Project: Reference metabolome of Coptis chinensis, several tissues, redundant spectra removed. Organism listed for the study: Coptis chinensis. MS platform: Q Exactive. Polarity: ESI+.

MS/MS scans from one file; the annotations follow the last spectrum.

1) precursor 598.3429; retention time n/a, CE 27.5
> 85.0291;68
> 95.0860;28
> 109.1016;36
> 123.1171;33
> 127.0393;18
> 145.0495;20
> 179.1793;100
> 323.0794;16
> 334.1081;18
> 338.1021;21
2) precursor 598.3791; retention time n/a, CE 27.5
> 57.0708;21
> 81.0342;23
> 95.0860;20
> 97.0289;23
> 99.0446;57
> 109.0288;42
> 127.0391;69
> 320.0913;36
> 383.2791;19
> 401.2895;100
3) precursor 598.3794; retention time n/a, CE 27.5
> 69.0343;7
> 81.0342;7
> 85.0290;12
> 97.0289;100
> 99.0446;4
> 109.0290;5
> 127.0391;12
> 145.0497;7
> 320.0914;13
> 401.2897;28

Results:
1 (598.3429): Ion C27H52NO13+, likely [M+NH4]+ of C27H48O13; structure open.
Fragment ions: 179.1793 = C13H23+ | 145.0495 = C6H9O4+ | 127.0393 = C6H7O3+ | 123.1171 = C9H15+ | 109.1016 = C8H13+ | 95.0860 = C7H11+ | 85.0291 = C4H5O2+
2 (598.3791): Ion C28H56NO12+, likely [M+NH4]+ of C28H52O12; structure open.
Fragment ions: 401.2895 = C22H41O6+ | 127.0391 = C6H7O3+ | 109.0288 = C6H5O2+ | 99.0446 = C5H7O2+ | 97.0289 = C5H5O2+ | 95.0860 = C7H11+ | 81.0342 = C5H5O+ | 57.0708 = C4H9+
3 (598.3794): Ion C28H56NO12+, likely [M+NH4]+ of C28H52O12; structure open.
Fragment ions: 401.2897 = C22H41O6+ | 145.0497 = C6H9O4+ | 127.0391 = C6H7O3+ | 109.0290 = C6H5O2+ | 97.0289 = C5H5O2+ | 85.0290 = C4H5O2+ | 81.0342 = C5H5O+ | 69.0343 = C4H5O+
